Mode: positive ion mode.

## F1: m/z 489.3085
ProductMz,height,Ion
70.0655,0.367,C4H8N+
72.0812,0.202,C4H10N+
84.0811,0.087,C5H10N+
86.0966,1.000,C5H12N+
116.0707,0.219,C5H10NO2+
120.0809,0.395,C8H10N+
183.1488,0.081,C10H19N2O+
229.1549,0.111,C11H21N2O3+
233.1653,0.326,C14H21N2O+
261.1599,0.274,C15H21N2O2+
ID: Composition C26H41N4O5+; not identified further. Class: Polypeptides. RT = 3.5 min

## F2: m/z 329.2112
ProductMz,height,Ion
70.0655,0.166,
86.0966,0.231,
145.1016,0.178,C11H13+ (loss of C10H16O3)
147.1168,0.278,C11H15+ (loss of C10H14O3)
159.1169,0.273,C12H15+ (loss of C9H14O3)
233.1179,0.187,C14H17O3+ (loss of C7H12)
239.1792,0.126,C18H23+ (loss of C3H6O3)
253.1952,0.745,C19H25+ (loss of C2H4O3)
254.2029,1.000,C19H26+•
329.2118,0.851,C21H29O3+ (precursor)
ID: Level 4: C21H29O3+. RT = 3.6 min

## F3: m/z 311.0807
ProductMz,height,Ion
92.0495,0.196,C6H6N+
108.0444,0.413,C6H6NO+
154.0612,0.040,C6H8N3O2+ (loss of C6H7NO2S)
155.0691,0.058,
156.0115,0.738,C6H6NO2S+ (loss of C6H9N3O2)
156.0769,0.944,C6H10N3O2+ (loss of C6H5NO2S)
218.0233,0.126,C6H8N3O4S+ (loss of C6H7N)
236.0336,0.044,
245.1034,0.187,C12H13N4O2+ (loss of H2O2S)
311.0806,1.000,C12H15N4O4S+ (precursor)
ID: Sulfadimethoxine, C12H14N4O4S, [M+H]+, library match (level 2). SMILES COc1cc(NS(=O)(=O)c2ccc(N)cc2)nc(OC)n1 The spectrum does not separate it from Sulfadoxine (COc1ncnc(NS(=O)(=O)c2ccc(N)cc2)c1OC). (Benzenoids / Benzene and substituted derivatives). RT = 3.6 min

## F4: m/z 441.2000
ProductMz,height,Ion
72.0811,0.040,
86.0967,0.036,
145.0287,0.254,C9H5O2+
177.0549,1.000,C10H9O3+ feruloyl acylium
178.0584,0.053,
248.1288,0.040,C14H18NO3+ (piece *CCCCNC(=O)C=Cc1ccc(O)c(OC)c1)
265.1549,0.250,C14H21N2O3+ (piece *NCCCCNC(=O)C=Cc1ccc(O)c(OC)c1)
ID: Diferuloyl putrescine, C24H28N2O6, [M+H]+, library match (level 2). SMILES COc1cc(C=CC(=O)NCCCCNC(=O)C=Cc2ccc(O)c(OC)c2)ccc1O. Class: Phenols. RT = 3.7 min

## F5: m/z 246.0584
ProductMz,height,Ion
86.0966,0.037,
159.0808,0.044,C11H11O+ (loss of C2HNOS)
173.0838,0.046,C11H11NO+•
176.0531,0.045,C10H10NS+ (loss of C3H2O2)
186.0912,0.040,C12H12NO+ (loss of COS)
204.0481,0.200,C11H10NOS+ (loss of C2H2O)
212.0710,0.302,C13H10NO2+ (loss of H2S)
213.0782,0.068,C13H11NO2+•
228.0482,0.143,C13H10NOS+ (loss of H2O)
246.0586,1.000,C13H12NO2S+ (precursor)
ID: C13H12NO2S+; most likely C13H11NO2S as [M+H]+. No structure assigned. RT = 3.9 min

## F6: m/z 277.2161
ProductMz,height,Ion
67.0547,0.213,C5H7+
79.0544,0.244,C6H7+ (loss of C12H22O2)
81.0702,0.312,C6H9+ (loss of C12H20O2)
93.0700,0.518,C7H9+ (loss of C11H20O2)
95.0857,0.249,C7H11+ (loss of C11H18O2)
107.0858,0.376,C8H11+ (loss of C10H18O2)
121.1013,0.302,C9H13+ (loss of C9H16O2)
135.1171,0.341,C10H15+ (loss of C8H14O2)
149.1328,0.176,C11H17+ (loss of C7H12O2)
277.2165,1.000,C18H29O2+ (precursor)
ID: Composition C18H29O2+; not identified further. RT = 3.9 min

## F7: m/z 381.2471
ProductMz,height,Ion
59.0497,1.000,C3H7O+
70.0657,0.035,
72.0811,0.071,
86.0968,0.061,
103.0753,0.124,C5H11O2+
117.0915,0.070,C6H13O2+
131.0705,0.730,C6H11O3+
228.0486,0.039,
ID: C18H37O8+; most likely C18H36O8 as [M+H]+. No structure assigned. Class: Organooxygen compounds. RT = 3.9 min.
Chance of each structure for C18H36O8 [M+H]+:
- CC(O)COC(C)COC(C)COC(C)COC(C)COC(C)C(=O)O (in silico) 0.18
- CC(O)COC(C)COC(C)COC(C)C(=O)OC(C)COC(C)CO 0.05
- CC(O)COC(C)COC(C)COC(C)COC(C)COCCC(=O)O 0.03
- none of these 0.74

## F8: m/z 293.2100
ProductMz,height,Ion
71.0859,0.176,C5H11+
81.0702,0.177,C6H9+
95.0491,0.320,C6H7O+ (loss of C12H22O2)
95.0856,0.157,C7H11+ (loss of C11H18O3)
115.0869,0.149,
137.0599,0.234,C8H9O2+ (loss of C10H20O)
151.1120,1.000,C10H15O+ (loss of C8H14O2)
177.1276,0.147,C12H17O+ (loss of C6H12O2)
275.2007,0.229,C18H27O2+ (loss of H2O)
293.2102,0.482,C18H29O3+ (precursor)
ID: Composition C18H29O3+; not identified further. RT = 4.0 min

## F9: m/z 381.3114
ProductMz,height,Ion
67.0547,0.049,C5H7+
70.0655,0.049,C4H8N+
72.0811,1.000,C4H10N+
89.1074,0.600,C4H13N2+
95.0858,0.090,C7H11+
98.0602,0.097,C5H8NO+
229.1959,0.089,
346.2751,0.168,C22H36NO2+ (loss of H2O + NH3)
363.3004,0.444,C22H39N2O2+ (loss of H2O)
381.3119,0.190,C22H41N2O3+ (precursor)
ID: C22H41N2O3+; most likely C22H40N2O3 as [M+H]+. No structure assigned. RT = 4.1 min.
Chance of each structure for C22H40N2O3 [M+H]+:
- CCCCCC(O)C=CC1CCC(=O)C1CCCCC(=O)NCCCCN (in silico) 0.11
- none of these 0.89

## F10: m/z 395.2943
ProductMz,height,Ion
95.0856,0.188,C7H11+
129.0701,0.261,C10H9+
155.0855,0.186,C12H11+
159.1170,0.175,C12H15+
209.1329,0.197,C16H17+ (loss of C11H22O2)
211.1485,0.738,C16H19+ (loss of C11H20O2)
252.1869,0.197,C19H24+•
253.1949,0.248,C19H25+ (loss of C8H14O2)
377.2301,0.193,
395.2955,1.000,C27H39O2+ (precursor)
ID: Formula only (level 4): ion C27H39O2+; adduct uncertain. RT = 4.1 min

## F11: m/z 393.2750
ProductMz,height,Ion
70.0655,1.000,C4H8N+
79.0545,0.081,C6H7+
87.0919,0.388,C4H11N2+
88.0760,0.152,C4H10NO+
121.1014,0.094,C9H13+
328.2285,0.125,C21H30NO2+ (loss of CH7NO2)
357.2541,0.270,C22H33N2O2+ (loss of 2 H2O)
375.2156,0.158,
375.2652,0.379,C22H35N2O3+ (loss of H2O)
393.2762,0.147,C22H37N2O4+ (precursor)
ID: C22H37N2O4+; most likely C22H36N2O4 as [M+H]+. No structure assigned. RT = 4.2 min

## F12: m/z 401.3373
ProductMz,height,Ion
72.0811,0.658,C4H10N+
73.0651,0.095,C4H9O+
95.0856,0.126,C7H11+
109.1009,0.077,C8H13+
348.2908,0.127,C22H38NO2+ (loss of 2 H2O + NH3)
365.3163,0.119,C22H41N2O2+ (loss of 2 H2O)
366.3002,0.260,C22H40NO3+ (loss of H2O + NH3)
383.3275,0.242,C22H43N2O3+ (loss of H2O)
384.3094,0.095,
401.3379,1.000,C22H45N2O4+ (precursor)
ID: C22H45N2O4+; most likely C22H44N2O4 as [M+H]+. No structure assigned. RT = 4.2 min

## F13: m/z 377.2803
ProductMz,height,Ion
72.0812,0.803,C4H10N+
79.0545,0.155,C6H7+
93.0700,0.197,C7H9+
121.1014,0.244,C9H13+
201.0910,0.161,C13H13O2+ (loss of C9H24N2O)
243.1747,0.189,C17H23O+ (loss of C5H14N2O2)
271.1691,0.166,
342.2433,0.455,C22H32NO2+ (loss of H2O + NH3)
359.2698,1.000,C22H35N2O2+ (loss of H2O)
377.2813,0.226,C22H37N2O3+ (precursor)
ID: C22H37N2O3+; most likely C22H36N2O3 as [M+H]+. No structure assigned. RT = 4.2 min

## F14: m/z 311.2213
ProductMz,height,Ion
81.0703,0.598,C6H9+
83.0860,0.279,C6H11+
93.0701,0.314,C7H9+
95.0858,0.519,C7H11+
107.0858,0.358,C8H11+
109.1014,0.342,C8H13+
121.1016,0.352,C9H13+ (loss of C9H18O4)
133.1014,0.368,C10H13+ (loss of C8H18O4)
275.2011,0.924,C18H27O2+ (loss of 2 H2O)
293.2104,1.000,C18H29O3+ (loss of H2O)
ID: Composition C18H31O4+; not identified further. Class: Fatty Acyls. RT = 4.2 min

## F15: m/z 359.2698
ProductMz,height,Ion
67.0546,0.287,C5H7+
72.0811,1.000,C4H10N+
93.0700,0.234,C7H9+
95.0857,0.301,C7H11+
107.0854,0.266,C8H11+
121.1014,0.279,C9H13+
201.0909,0.301,C13H13O2+ (loss of C9H22N2)
271.1696,0.374,C18H23O2+ (loss of C4H12N2)
342.2445,0.825,C22H32NO2+ (loss of NH3)
359.2704,0.731,C22H35N2O2+ (precursor)
ID: Ion formula probably C22H35N2O2+. Possibly an in-source product of F13. RT = 4.2 min

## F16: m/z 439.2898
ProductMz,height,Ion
59.0497,1.000,C3H7O+
60.0813,0.050,
85.0286,0.278,C4H5O2+
103.0754,0.133,C5H11O2+
117.0911,0.060,C6H13O2+
123.0442,0.134,C7H7O2+
131.0705,0.801,C6H11O3+
277.1799,0.091,
278.1841,0.031,
ID: C21H43O9+; most likely C21H42O9 as [M+H]+. No structure assigned. Class: Organooxygen compounds. RT = 4.2 min.
Chance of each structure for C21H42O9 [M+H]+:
- CC(O)COC(C)COC(C)COC(C)COC(C)COC(C)COC(C)C(=O)O (in silico) 0.17
- CC(O)COC(C)COC(C)COC(C)COC(C)COC(C)COCCC(=O)O 0.08
- none of these 0.75

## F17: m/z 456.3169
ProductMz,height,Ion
59.0497,0.825,C3H7O+
86.0966,0.038,
103.0755,0.155,C5H11O2+
117.0914,0.077,C6H13O2+
131.0705,1.000,C6H11O3+
132.0742,0.034,
175.1334,0.033,
ID: C21H46NO9+; most likely C21H42O9 as [M+NH4]+. No structure assigned. Class: Organooxygen compounds. RT = 4.3 min.
Chance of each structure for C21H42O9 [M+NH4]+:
- CC(O)COC(C)COC(C)COC(C)COC(C)COC(C)COC(C)C(=O)O (in silico) 0.15
- CC(O)COC(C)COC(C)COC(C)COC(C)COC(C)COCCC(=O)O 0.05
- none of these 0.80

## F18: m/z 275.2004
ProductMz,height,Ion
81.0701,0.138,C6H9+ (loss of C12H18O2)
91.0543,0.210,C7H7+ (loss of C11H20O2)
93.0700,0.137,C7H9+ (loss of C11H18O2)
105.0700,0.200,C8H9+ (loss of C10H18O2)
119.0857,0.204,C9H11+ (loss of C9H16O2)
133.1013,0.283,C10H13+ (loss of C8H14O2)
145.1014,0.160,C11H13+ (loss of C7H14O2)
147.1170,0.189,C11H15+ (loss of C7H12O2)
257.1902,0.144,C18H25O+ (loss of H2O)
275.2007,1.000,C18H27O2+ (precursor)
ID: Composition C18H27O2+; not identified further. Class: Fatty Acyls. Possibly formed in the source. RT = 4.3 min

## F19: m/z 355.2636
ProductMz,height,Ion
81.0704,0.141,C6H9+
95.0860,0.191,C7H11+
105.0705,0.133,C8H9+
107.0860,0.138,C8H11+
145.1019,0.079,C11H13+
147.1172,0.161,C11H15+
159.1178,0.141,C12H15+ (loss of C12H20O2)
199.1491,0.185,C15H19+ (loss of C9H16O2)
213.1650,0.161,C16H21+ (loss of C8H14O2)
355.2653,1.000,C24H35O2+ (precursor)
ID: Composition C24H35O2+; not identified further. Class: Steroids and steroid derivatives. RT = 4.3 min.
Chance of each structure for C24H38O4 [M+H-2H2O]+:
- Apocholic acid, CC(CCC(=O)O)C1CCC2=C3CCC4CC(O)CCC4(C)C3CC(O)C21C 0.14
- CC(CCC(=O)O)C1CCC2C3C(O)CC4CC(O)C=CC4(C)C3CCC12C (in silico) 0.03
- none of these 0.83

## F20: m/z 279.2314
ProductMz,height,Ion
67.0547,0.613,C5H7+
81.0702,1.000,C6H9+ (loss of C12H22O2)
95.0857,0.974,C7H11+ (loss of C11H20O2)
107.0857,0.284,C8H11+ (loss of C10H20O2)
109.1014,0.562,C8H13+ (loss of C10H18O2)
121.1014,0.343,C9H13+ (loss of C9H18O2)
123.1171,0.366,C9H15+ (loss of C9H16O2)
135.1171,0.286,C10H15+ (loss of C8H16O2)
261.2216,0.409,C18H29O+ (loss of H2O)
279.2320,0.977,C18H31O2+ (precursor)
ID: Composition C18H31O2+; not identified further. Class: Fatty Acyls. RT = 4.3 min

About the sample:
Organism or sample type: Mus musculus
Acquired on: Q Exactive
Preparation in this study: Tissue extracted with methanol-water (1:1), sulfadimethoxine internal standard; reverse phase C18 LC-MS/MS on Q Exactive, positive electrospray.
Extract: methanol-water (1:1)
Method: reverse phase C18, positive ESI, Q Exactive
Material: caecum
Study: ABX 3D Mouse Plates 1-16
